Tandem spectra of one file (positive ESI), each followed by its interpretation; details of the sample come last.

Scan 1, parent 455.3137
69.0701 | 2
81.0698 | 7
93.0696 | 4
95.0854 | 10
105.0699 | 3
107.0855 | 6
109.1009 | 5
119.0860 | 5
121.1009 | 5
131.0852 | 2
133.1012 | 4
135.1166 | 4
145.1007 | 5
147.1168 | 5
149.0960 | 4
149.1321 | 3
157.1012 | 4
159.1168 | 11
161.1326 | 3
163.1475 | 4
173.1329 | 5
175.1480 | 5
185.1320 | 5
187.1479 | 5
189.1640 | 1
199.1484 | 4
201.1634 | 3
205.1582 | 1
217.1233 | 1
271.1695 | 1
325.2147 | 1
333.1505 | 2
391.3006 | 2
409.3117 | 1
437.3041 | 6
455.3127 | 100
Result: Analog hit: enoxolone | CC1(C(=O)O)CCC2(C)CCC3(C)C(=CC(=O)C4C5(C)CCC(O)C(C)(C)C5CCC43C)C2C1 | [M+H-H2O]+ | delta +1.9793 | +O -CH2. 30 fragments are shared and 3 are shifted. Ion formula C29H43O4+. The formula is firmer than the structure. It comes off at 5.0 min.
Peaks: 455.3127 C29H43O4+ precursor | 437.3041 C29H41O3+ loss of H2O | 409.3117 C28H41O2+ loss of CH2O2 | 201.1634 C15H21+ | 199.1484 C15H19+ | 189.1640 C14H21+ | 187.1479 C14H19+ | 185.1320 C14H17+ | 175.1480 C13H19+ | 173.1329 C13H17+ | 163.1475 C12H19+ | 161.1326 C12H17+ | 159.1168 C12H15+ | 157.1012 C12H13+ | 149.1321 C11H17+ | 149.0960 C10H13O+ | 147.1168 C11H15+ | 145.1007 C11H13+ | 135.1166 C10H15+ | 133.1012 C10H13+ | 131.0852 C10H11+ | 121.1009 C9H13+ | 119.0860 C9H11+ | 109.1009 C8H13+ | 107.0855 C8H11+ | 105.0699 C8H9+ | 95.0854 C7H11+ | 93.0696 C7H9+ | 81.0698 C6H9+ | 69.0701 C5H9+

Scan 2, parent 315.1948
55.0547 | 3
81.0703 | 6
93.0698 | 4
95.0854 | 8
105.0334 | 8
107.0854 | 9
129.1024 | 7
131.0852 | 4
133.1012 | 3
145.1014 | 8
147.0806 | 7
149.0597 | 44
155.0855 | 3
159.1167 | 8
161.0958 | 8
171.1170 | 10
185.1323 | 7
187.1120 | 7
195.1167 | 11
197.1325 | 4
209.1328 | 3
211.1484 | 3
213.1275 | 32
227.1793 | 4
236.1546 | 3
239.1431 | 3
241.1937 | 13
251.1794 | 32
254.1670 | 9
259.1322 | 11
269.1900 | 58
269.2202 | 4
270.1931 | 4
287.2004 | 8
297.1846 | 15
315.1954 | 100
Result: Level 3: related to the [M+H-H2O]+ ion of 7-hydroxy-1,4a-dimethyl-9-oxo-7-propan-2-yl-2,3,4,4b,5,6,10,10a-octahydrophenanthrene-1-carboxylic acid, CC(C)C1(O)C=C2C(=O)CC3C(C)(C(=O)O)CCCC3(C)C2CC1, with -H2 (-2.0157 Da). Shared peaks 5, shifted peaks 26. Ion formula C20H27O3+. The link is tentative. It comes off at 5.0 min.
Peaks: 315.1954 C20H27O3+ precursor | 297.1846 C20H25O2+ loss of H2O | 269.1900 C19H25O+ loss of CH2O2 | 259.1322 C16H19O3+ loss of C4H8 | 251.1794 C19H23+ loss of CH2O2 + H2O | 227.1793 C17H23+ loss of C3H4O3 | 213.1275 C15H17O+ loss of C5H10O2 | 211.1484 C16H19+ loss of C4H8O3 | 209.1328 C16H17+ loss of C4H10O3 | 197.1325 C15H17+ loss of C5H10O3 | 195.1167 C15H15+ loss of C5H12O3 | 187.1120 C13H15O+ loss of C7H12O2 | 185.1323 C14H17+ loss of C6H10O3 | 171.1170 C13H15+ loss of C7H12O3 | 161.0958 C11H13O+ loss of C9H14O2 | 159.1167 C12H15+ loss of C8H12O3 | 147.0806 C10H11O+ loss of C10H16O2 | 145.1014 C11H13+ loss of C9H14O3 | 133.1012 C10H13+ loss of C10H14O3 | 131.0852 C10H11+ loss of C10H16O3 | 107.0854 C8H11+ | 105.0334 C7H5O+ | 95.0854 C7H11+ | 93.0698 C7H9+ | 81.0703 C6H9+

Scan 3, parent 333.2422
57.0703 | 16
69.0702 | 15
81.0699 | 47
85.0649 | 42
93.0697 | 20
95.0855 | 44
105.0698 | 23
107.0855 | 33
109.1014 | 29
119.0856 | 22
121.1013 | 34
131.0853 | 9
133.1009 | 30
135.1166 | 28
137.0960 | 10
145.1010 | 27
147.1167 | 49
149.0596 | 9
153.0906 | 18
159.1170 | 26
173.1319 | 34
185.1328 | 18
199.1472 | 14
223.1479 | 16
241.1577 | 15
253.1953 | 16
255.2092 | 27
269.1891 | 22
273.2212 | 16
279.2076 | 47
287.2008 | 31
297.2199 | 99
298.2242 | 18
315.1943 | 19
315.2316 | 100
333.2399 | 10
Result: C21H33O3+; most likely C21H32O3 as [M+H]+. No structure assigned. Likely class: Steroids and steroid derivatives. It comes off at 5.1 min.
Peaks: 333.2399 C21H33O3+ precursor | 315.2316 C21H31O2+ loss of H2O | 297.2199 C21H29O+ loss of 2 H2O | 287.2008 C19H27O2+ loss of C2H6O | 273.2212 C19H29O+ loss of C2H4O2 | 269.1891 C19H25O+ loss of C2H8O2 | 253.1953 C19H25+ loss of C2H8O3 | 199.1472 C15H19+ loss of C6H14O3 | 185.1328 C14H17+ loss of C7H16O3 | 173.1319 C13H17+ loss of C8H16O3 | 159.1170 C12H15+ loss of C9H18O3 | 153.0906 C9H13O2+ loss of C12H20O | 149.0596 C9H9O2+ loss of C12H24O | 147.1167 C11H15+ loss of C10H18O3 | 145.1010 C11H13+ loss of C10H20O3 | 137.0960 C9H13O+ loss of C12H20O2 | 135.1166 C10H15+ loss of C11H18O3 | 133.1009 C10H13+ | 131.0853 C10H11+ | 121.1013 C9H13+ | 119.0856 C9H11+ | 109.1014 C8H13+ | 107.0855 C8H11+ | 105.0698 C8H9+ | 95.0855 C7H11+ | 93.0697 C7H9+ | 85.0649 C5H9O+ | 81.0699 C6H9+ | 69.0702 C5H9+ | 57.0703 C4H9+
Ranked candidates for C21H32O3 [M+H]+: 0.48 Alfaxalone, CC(=O)C1CCC2C3CCC4CC(O)CCC4(C)C3C(=O)CC12C | 0.08 Epiandrosterone acetate, CC(=O)OC1CCC2(C)C(CCC3C4CCC(=O)C4(C)CCC32)C1 | 0.06 CC(=O)C1CCC2C3CC(=O)C4CC(O)CCC4(C)C3CCC12C | 0.05 CC(=O)C1CCC2C3CC(=O)C4CC(C)(O)CCC4C3CCC12C | 0.04 Androstenediol 17-acetate, CC(=O)OC1CCC2C3CC=C4CC(O)CCC4(C)C3CCC12C | 0.29 something else

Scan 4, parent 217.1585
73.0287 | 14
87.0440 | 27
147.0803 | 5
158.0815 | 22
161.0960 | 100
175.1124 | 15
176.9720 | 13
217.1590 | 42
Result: The ion is C15H21O+. It comes off at 5.2 min.
Peaks: 217.1590 C15H21O+ precursor | 175.1124 C12H15O+ loss of C3H6 | 161.0960 C11H13O+ loss of C4H8 | 147.0803 C10H11O+ loss of C5H10

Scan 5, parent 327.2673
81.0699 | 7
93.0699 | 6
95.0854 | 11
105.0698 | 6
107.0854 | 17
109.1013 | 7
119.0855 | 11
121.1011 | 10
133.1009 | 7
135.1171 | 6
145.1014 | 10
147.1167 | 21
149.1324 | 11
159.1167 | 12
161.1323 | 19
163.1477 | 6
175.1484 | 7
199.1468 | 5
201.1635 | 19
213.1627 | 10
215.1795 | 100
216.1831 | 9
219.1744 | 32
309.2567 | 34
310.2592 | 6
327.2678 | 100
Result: The ion is C23H35O+. Likely class: Steroids and steroid derivatives. It comes off at 5.2 min.
Peaks: 327.2678 C23H35O+ precursor | 309.2567 C23H33+ loss of H2O | 219.1744 C15H23O+ loss of C8H12 | 215.1795 C16H23+ loss of C7H12O | 201.1635 C15H21+ loss of C8H14O | 175.1484 C13H19+ loss of C10H16O | 163.1477 C12H19+ loss of C11H16O | 161.1323 C12H17+ loss of C11H18O | 159.1167 C12H15+ loss of C11H20O | 149.1324 C11H17+ loss of C12H18O | 147.1167 C11H15+ loss of C12H20O | 145.1014 C11H13+ loss of C12H22O | 135.1171 C10H15+ loss of C13H20O | 133.1009 C10H13+ loss of C13H22O | 121.1011 C9H13+ | 119.0855 C9H11+ | 109.1013 C8H13+ | 107.0854 C8H11+ | 105.0698 C8H9+ | 95.0854 C7H11+ | 93.0699 C7H9+ | 81.0699 C6H9+

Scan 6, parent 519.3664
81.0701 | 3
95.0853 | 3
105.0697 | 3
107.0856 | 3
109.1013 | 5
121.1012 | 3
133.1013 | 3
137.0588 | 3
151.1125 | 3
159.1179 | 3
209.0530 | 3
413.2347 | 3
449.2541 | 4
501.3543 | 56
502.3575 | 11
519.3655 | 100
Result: C29H52NaO6+; most likely C29H52O6 as [M+Na]+. No structure assigned. It comes off at 5.2 min.
Peaks: 519.3655 C29H52NaO6+ precursor | 501.3543 C29H50NaO5+ loss of H2O | 151.1125 C10H15O+ | 137.0588 C8H9O2+ | 133.1013 C10H13+ | 121.1012 C9H13+ | 109.1013 C8H13+ | 107.0856 C8H11+ | 105.0697 C8H9+ | 95.0853 C7H11+ | 81.0701 C6H9+
Ranked candidates for C29H52O6 [M+Na]+: 0.18 CCC(CCC(C)C1C(O)C(O)C2C1(C)CCC1C3(C)CCC(O)CC3C(O)CC12O)C(C)CO | 0.82 something else

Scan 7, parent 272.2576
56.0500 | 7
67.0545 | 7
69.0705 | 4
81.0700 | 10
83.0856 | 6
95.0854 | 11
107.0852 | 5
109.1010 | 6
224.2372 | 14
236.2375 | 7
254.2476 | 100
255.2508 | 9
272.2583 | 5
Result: Level 3: related to the [M+H]+ ion of 1-(hydroxyamino)pentadecan-2-ol, CCCCCCCCCCCCCC(O)CNO, with +C (+12.0000 Da). (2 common, 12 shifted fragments) So [M+H]+ of C16H33NO2. Treat the relationship as a lead only. It comes off at 5.2 min.
Peaks: 272.2583 C16H34NO2+ precursor | 254.2476 C16H32NO+ loss of H2O | 236.2375 C16H30N+ loss of 2 H2O | 224.2372 C15H30N+ loss of CH4O2 | 109.1010 C8H13+ loss of C8H21NO2 | 107.0852 C8H11+ loss of C8H23NO2 | 95.0854 C7H11+ loss of C9H23NO2 | 83.0856 C6H11+ loss of C10H23NO2 | 81.0700 C6H9+ loss of C10H25NO2 | 69.0705 C5H9+ | 67.0545 C5H7+ | 56.0500 C3H6N+

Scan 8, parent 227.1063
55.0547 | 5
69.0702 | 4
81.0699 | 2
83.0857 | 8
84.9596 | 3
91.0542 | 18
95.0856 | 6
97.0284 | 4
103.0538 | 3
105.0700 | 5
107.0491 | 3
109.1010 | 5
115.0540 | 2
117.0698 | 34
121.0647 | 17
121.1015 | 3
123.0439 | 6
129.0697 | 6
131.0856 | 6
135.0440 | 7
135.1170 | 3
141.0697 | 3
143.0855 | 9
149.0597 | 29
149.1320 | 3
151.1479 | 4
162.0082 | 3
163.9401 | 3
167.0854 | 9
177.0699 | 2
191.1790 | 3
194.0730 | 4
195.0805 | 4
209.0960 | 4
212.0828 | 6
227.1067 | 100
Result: The ion is C15H15O2+. It comes off at 5.5 min.
Peaks: 227.1067 C15H15O2+ precursor | 212.0828 C14H12O2+• | 209.0960 C15H13O+ loss of H2O | 195.0805 C14H11O+ loss of CH4O | 194.0730 C14H10O+• | 177.0699 C14H9+ loss of CH6O2 | 167.0854 C13H11+ loss of C2H4O2 | 149.0597 C9H9O2+ loss of C6H6 | 143.0855 C11H11+ loss of C4H4O2 | 141.0697 C11H9+ loss of C4H6O2 | 135.0440 C8H7O2+ loss of C7H8 | 131.0856 C10H11+ loss of C5H4O2 | 129.0697 C10H9+ loss of C5H6O2 | 123.0439 C7H7O2+ loss of C8H8 | 121.0647 C8H9O+ loss of C7H6O | 117.0698 C9H9+ loss of C6H6O2 | 115.0540 C9H7+ loss of C6H8O2 | 107.0491 C7H7O+ loss of C8H8O | 105.0700 C8H9+ loss of C7H6O2 | 103.0538 C8H7+ loss of C7H8O2 | 97.0284 C5H5O2+ loss of C10H10 | 95.0856 C7H11+ loss of C8H4O2 | 91.0542 C7H7+ loss of C8H8O2 | 81.0699 C6H9+ loss of C9H6O2 | 69.0702 C5H9+ loss of C10H6O2 | 55.0547 C4H7+ loss of C11H8O2

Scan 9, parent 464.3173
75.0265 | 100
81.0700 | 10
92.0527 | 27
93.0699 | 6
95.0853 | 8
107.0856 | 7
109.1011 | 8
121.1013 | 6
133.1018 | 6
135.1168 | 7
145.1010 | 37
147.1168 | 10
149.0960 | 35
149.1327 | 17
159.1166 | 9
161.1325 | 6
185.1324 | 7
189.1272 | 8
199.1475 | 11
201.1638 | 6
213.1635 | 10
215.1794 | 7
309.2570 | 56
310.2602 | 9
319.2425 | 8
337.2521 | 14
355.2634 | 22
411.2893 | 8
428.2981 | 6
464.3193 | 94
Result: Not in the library, but it fragments like a known compound (CSCCNC1CCC2(C)C(C1)CC(O)C1C2CC(O)C2(C)C(C(C)CCC(=O)O)CCC12) offset by -18.0106 = -H2O. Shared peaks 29, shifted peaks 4. Ion formula C27H46NO3S+. The link is tentative. It comes off at 5.6 min.
Peaks: 464.3193 C27H46NO3S+ precursor | 428.2981 C27H42NOS+ loss of 2 H2O | 355.2634 C24H35O2+ loss of C3H11NOS | 337.2521 C24H33O+ loss of C3H13NO2S | 319.2425 C24H31+ loss of C3H15NO3S | 213.1635 C16H21+ | 201.1638 C15H21+ | 199.1475 C15H19+ | 185.1324 C14H17+ | 161.1325 C12H17+ | 159.1166 C12H15+ | 149.1327 C11H17+ | 147.1168 C11H15+ | 145.1010 C11H13+ | 135.1168 C10H15+ | 133.1018 C10H13+ | 121.1013 C9H13+ | 109.1011 C8H13+ | 107.0856 C8H11+ | 95.0853 C7H11+ | 93.0699 C7H9+ | 92.0527 C3H10NS+ | 81.0700 C6H9+ | 75.0265 C3H7S+

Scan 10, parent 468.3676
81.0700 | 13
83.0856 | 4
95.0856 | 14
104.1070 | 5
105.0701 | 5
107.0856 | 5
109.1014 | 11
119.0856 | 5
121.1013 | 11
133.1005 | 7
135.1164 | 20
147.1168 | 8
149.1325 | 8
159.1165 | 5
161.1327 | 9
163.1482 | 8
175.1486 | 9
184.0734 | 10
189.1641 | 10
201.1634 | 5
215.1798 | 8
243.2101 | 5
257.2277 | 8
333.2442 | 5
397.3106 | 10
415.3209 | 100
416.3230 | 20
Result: The ion is C27H50NO5+. Likely class: Steroids and steroid derivatives. It comes off at 5.7 min.
Peaks: 415.3209 C27H43O3+ loss of 2 H2O + NH3 | 397.3106 C27H41O2+ loss of H9NO3 | 243.2101 C18H27+ | 215.1798 C16H23+ | 201.1634 C15H21+ | 189.1641 C14H21+ | 175.1486 C13H19+ | 163.1482 C12H19+ | 161.1327 C12H17+ | 159.1165 C12H15+ | 149.1325 C11H17+ | 147.1168 C11H15+ | 135.1164 C10H15+ | 133.1005 C10H13+ | 121.1013 C9H13+ | 119.0856 C9H11+ | 109.1014 C8H13+ | 107.0856 C8H11+ | 105.0701 C8H9+ | 95.0856 C7H11+ | 83.0856 C6H11+ | 81.0700 C6H9+

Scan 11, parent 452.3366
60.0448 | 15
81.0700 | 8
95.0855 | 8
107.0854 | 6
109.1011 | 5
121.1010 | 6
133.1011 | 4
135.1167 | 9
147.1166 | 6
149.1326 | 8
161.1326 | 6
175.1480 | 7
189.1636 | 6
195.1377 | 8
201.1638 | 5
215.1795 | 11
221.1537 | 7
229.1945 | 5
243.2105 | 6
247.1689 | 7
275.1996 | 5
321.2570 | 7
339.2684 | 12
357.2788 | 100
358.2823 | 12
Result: The ion is C26H46NO5+. Likely class: Steroids and steroid derivatives. It comes off at 5.7 min.
Peaks: 357.2788 C24H37O2+ loss of C2H9NO3 | 339.2684 C24H35O+ loss of C2H11NO4 | 321.2570 C24H33+ loss of C2H13NO5 | 275.1996 C18H27O2+ loss of C8H19NO3 | 247.1689 C16H23O2+ | 243.2105 C18H27+ | 229.1945 C17H25+ | 221.1537 C14H21O2+ | 215.1795 C16H23+ | 201.1638 C15H21+ | 195.1377 C12H19O2+ | 189.1636 C14H21+ | 175.1480 C13H19+ | 161.1326 C12H17+ | 149.1326 C11H17+ | 147.1166 C11H15+ | 135.1167 C10H15+ | 133.1011 C10H13+ | 121.1010 C9H13+ | 109.1011 C8H13+ | 107.0854 C8H11+ | 95.0855 C7H11+ | 81.0700 C6H9+

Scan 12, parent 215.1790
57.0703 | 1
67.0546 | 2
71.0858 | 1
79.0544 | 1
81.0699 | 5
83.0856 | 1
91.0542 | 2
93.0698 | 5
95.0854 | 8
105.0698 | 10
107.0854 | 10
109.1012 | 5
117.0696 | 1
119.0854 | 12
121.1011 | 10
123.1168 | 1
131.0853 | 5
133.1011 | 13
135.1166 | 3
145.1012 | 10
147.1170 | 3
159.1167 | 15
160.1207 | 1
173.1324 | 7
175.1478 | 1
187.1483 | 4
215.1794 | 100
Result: The ion is C16H23+. It comes off at 5.7 min.
Peaks: 215.1794 C16H23+ precursor | 187.1483 C14H19+ loss of C2H4 | 175.1478 C13H19+ loss of C3H4 | 173.1324 C13H17+ loss of C3H6 | 159.1167 C12H15+ loss of C4H8 | 147.1170 C11H15+ loss of C5H8 | 145.1012 C11H13+ loss of C5H10 | 135.1166 C10H15+ loss of C6H8 | 133.1011 C10H13+ loss of C6H10 | 131.0853 C10H11+ loss of C6H12 | 123.1168 C9H15+ loss of C7H8 | 121.1011 C9H13+ loss of C7H10 | 119.0854 C9H11+ loss of C7H12 | 117.0696 C9H9+ loss of C7H14 | 109.1012 C8H13+ loss of C8H10 | 107.0854 C8H11+ loss of C8H12 | 105.0698 C8H9+ loss of C8H14 | 95.0854 C7H11+ loss of C9H12 | 93.0698 C7H9+ loss of C9H14 | 91.0542 C7H7+ loss of C9H16 | 83.0856 C6H11+ loss of C10H12 | 81.0699 C6H9+ loss of C10H14 | 79.0544 C6H7+ loss of C10H16 | 71.0858 C5H11+ loss of C11H12 | 67.0546 C5H7+ loss of C11H16 | 57.0703 C4H9+ loss of C12H14

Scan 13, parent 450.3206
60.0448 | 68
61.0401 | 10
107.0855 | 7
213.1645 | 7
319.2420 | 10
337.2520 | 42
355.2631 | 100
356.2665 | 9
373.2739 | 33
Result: Best ion formula, uncertain: C26H44NO5+. Likely class: Steroids and steroid derivatives. It comes off at 5.8 min.
Peaks: 373.2739 C24H37O3+ loss of C2H7NO2 | 355.2631 C24H35O2+ loss of C2H9NO3 | 337.2520 C24H33O+ loss of C2H11NO4 | 319.2420 C24H31+ loss of C2H13NO5 | 213.1645 C16H21+ | 107.0855 C8H11+

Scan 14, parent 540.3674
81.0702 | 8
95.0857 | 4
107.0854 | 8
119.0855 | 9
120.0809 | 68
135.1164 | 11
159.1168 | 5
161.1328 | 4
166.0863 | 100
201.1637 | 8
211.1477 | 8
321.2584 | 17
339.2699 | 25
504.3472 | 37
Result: Putatively Phe-DCA (C33H49NO5, [M+H]+): CC(CCC(=O)NC(Cc1ccccc1)C(=O)O)C1CCC2C3CCC4CC(O)CCC4(C)C3CC(O)C12C Ambiguous: Phenylalanine conjugated chenodeoxycholic acid (CC(CCC(=O)NC(Cc1ccccc1)C(=O)O)C1CCC2C3C(O)CC4CC(O)CCC4(C)C3CCC12C) fits too. It comes off at 6.0 min.
Peaks: 504.3472 C33H46NO3+ loss of 2 H2O | 321.2584 C24H33+ | 211.1477 C16H19+ | 201.1637 C15H21+ | 166.0863 C9H12NO2+ | 161.1328 C12H17+ | 159.1168 C12H15+ | 135.1164 C10H15+ | 120.0809 C8H10N+ | 119.0855 C9H11+ | 107.0854 C8H11+ | 95.0857 C7H11+ | 81.0702 C6H9+

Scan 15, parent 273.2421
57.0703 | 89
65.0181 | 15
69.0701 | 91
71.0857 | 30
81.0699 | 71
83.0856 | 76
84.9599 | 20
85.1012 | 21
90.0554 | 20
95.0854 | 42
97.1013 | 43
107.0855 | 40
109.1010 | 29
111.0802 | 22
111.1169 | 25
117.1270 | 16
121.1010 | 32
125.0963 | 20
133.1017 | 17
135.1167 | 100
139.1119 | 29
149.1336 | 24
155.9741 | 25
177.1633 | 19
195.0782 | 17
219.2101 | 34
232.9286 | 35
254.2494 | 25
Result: C16H33O3+; most likely C16H32O3 as [M+H]+. No structure assigned. Likely class: Fatty Acyls. It comes off at 6.2 min.
Peaks: 219.2101 C16H27+ loss of 3 H2O | 177.1633 C13H21+ loss of C3H12O3 | 139.1119 C9H15O+ loss of C7H18O2 | 135.1167 C10H15+ loss of C6H18O3 | 133.1017 C10H13+ loss of C6H20O3 | 125.0963 C8H13O+ loss of C8H20O2 | 121.1010 C9H13+ loss of C7H20O3 | 117.1270 C7H17O+ loss of C9H16O2 | 111.1169 C8H15+ loss of C8H18O3 | 111.0802 C7H11O+ loss of C9H22O2 | 109.1010 C8H13+ loss of C8H20O3 | 107.0855 C8H11+ loss of C8H22O3 | 97.1013 C7H13+ loss of C9H20O3 | 95.0854 C7H11+ loss of C9H22O3 | 85.1012 C6H13+ loss of C10H20O3 | 83.0856 C6H11+ loss of C10H22O3 | 81.0699 C6H9+ loss of C10H24O3 | 71.0857 C5H11+ | 69.0701 C5H9+ | 57.0703 C4H9+

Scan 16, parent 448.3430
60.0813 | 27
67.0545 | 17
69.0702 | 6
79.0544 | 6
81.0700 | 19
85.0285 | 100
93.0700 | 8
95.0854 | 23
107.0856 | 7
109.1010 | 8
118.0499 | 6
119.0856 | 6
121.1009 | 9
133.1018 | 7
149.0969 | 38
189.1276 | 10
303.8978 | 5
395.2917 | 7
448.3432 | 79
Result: The ion is C27H46NO4+. Likely class: Fatty Acyls. It comes off at 6.3 min.
Peaks: 448.3432 C27H46NO4+ precursor | 189.1276 C13H17O+ | 149.0969 C10H13O+ | 133.1018 C10H13+ | 121.1009 C9H13+ | 119.0856 C9H11+ | 118.0499 C4H8NO3+ | 109.1010 C8H13+ | 107.0856 C8H11+ | 95.0854 C7H11+ | 93.0700 C7H9+ | 85.0285 C4H5O2+ | 81.0700 C6H9+ | 79.0544 C6H7+ | 69.0702 C5H9+ | 67.0545 C5H7+ | 60.0813 C3H10N+

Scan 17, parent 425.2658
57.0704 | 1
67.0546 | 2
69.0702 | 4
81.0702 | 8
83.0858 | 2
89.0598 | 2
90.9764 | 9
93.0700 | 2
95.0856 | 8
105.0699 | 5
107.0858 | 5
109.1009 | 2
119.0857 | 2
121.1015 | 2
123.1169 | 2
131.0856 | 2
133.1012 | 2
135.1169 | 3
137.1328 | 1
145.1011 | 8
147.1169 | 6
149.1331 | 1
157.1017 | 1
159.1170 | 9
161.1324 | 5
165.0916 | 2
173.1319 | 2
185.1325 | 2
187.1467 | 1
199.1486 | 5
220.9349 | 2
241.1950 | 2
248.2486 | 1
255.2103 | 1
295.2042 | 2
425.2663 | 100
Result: C25H38NaO4+; most likely C25H38O4 as [M+Na]+. No structure assigned. It comes off at 6.5 min.
Peaks: 425.2663 C25H38NaO4+ precursor | 255.2103 C19H27+ loss of C6H11NaO4 | 241.1950 C18H25+ loss of C7H13NaO4 | 199.1486 C15H19+ | 185.1325 C14H17+ | 173.1319 C13H17+ | 165.0916 C10H13O2+ | 161.1324 C12H17+ | 159.1170 C12H15+ | 157.1017 C12H13+ | 149.1331 C11H17+ | 147.1169 C11H15+ | 145.1011 C11H13+ | 137.1328 C10H17+ | 135.1169 C10H15+ | 133.1012 C10H13+ | 131.0856 C10H11+ | 123.1169 C9H15+ | 121.1015 C9H13+ | 119.0857 C9H11+ | 109.1009 C8H13+ | 107.0858 C8H11+ | 105.0699 C8H9+ | 95.0856 C7H11+ | 93.0700 C7H9+ | 83.0858 C6H11+ | 81.0702 C6H9+ | 69.0702 C5H9+ | 67.0546 C5H7+ | 57.0704 C4H9+
Ranked candidates for C25H38O4 [M+Na]+: 0.32 Testosterone acetate butyrate, CCCC(=O)OC1CCC2C3CCC4=CC(OC(C)=O)CCC4(C)C3CCC12C | 0.13 Androstenediol dipropionate, CCC(=O)OC1CCC2(C)C(=CCC3C2CCC2(C)C(OC(=O)CC)CCC32)C1 | 0.03 COC(=O)C(C)C1CCC2C3CC=C4CC(OC(C)=O)CCC4(C)C3CCC12C | 0.52 something else

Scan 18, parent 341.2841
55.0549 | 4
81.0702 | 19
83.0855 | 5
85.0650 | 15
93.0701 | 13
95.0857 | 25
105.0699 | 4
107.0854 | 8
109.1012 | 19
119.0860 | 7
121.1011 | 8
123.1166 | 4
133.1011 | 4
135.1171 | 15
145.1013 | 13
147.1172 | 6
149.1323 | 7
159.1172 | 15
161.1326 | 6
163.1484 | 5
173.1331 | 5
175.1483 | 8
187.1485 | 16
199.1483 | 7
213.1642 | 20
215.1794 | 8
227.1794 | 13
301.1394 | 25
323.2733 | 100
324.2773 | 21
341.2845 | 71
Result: The ion is C24H37O+. Likely class: Steroids and steroid derivatives. It comes off at 6.7 min.
Peaks: 341.2845 C24H37O+ precursor | 323.2733 C24H35+ loss of H2O | 227.1794 C17H23+ loss of C7H14O | 215.1794 C16H23+ loss of C8H14O | 213.1642 C16H21+ loss of C8H16O | 199.1483 C15H19+ loss of C9H18O | 187.1485 C14H19+ loss of C10H18O | 175.1483 C13H19+ loss of C11H18O | 173.1331 C13H17+ loss of C11H20O | 163.1484 C12H19+ loss of C12H18O | 161.1326 C12H17+ loss of C12H20O | 159.1172 C12H15+ loss of C12H22O | 149.1323 C11H17+ loss of C13H20O | 147.1172 C11H15+ loss of C13H22O | 145.1013 C11H13+ loss of C13H24O | 135.1171 C10H15+ | 133.1011 C10H13+ | 123.1166 C9H15+ | 121.1011 C9H13+ | 119.0860 C9H11+ | 109.1012 C8H13+ | 107.0854 C8H11+ | 105.0699 C8H9+ | 95.0857 C7H11+ | 93.0701 C7H9+ | 85.0650 C5H9O+ | 83.0855 C6H11+ | 81.0702 C6H9+ | 55.0549 C4H7+

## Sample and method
Organism or sample type: Mus musculus
Instrument: Q Exactive
Study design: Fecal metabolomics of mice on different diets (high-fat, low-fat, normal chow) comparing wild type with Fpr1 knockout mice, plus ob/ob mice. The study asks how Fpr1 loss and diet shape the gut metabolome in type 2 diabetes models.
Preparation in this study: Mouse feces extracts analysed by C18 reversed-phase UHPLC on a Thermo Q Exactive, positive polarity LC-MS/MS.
Material: feces
Genotype: wild type
Medium: high-fat diet
Project: SEED - Fpr1
Keywords: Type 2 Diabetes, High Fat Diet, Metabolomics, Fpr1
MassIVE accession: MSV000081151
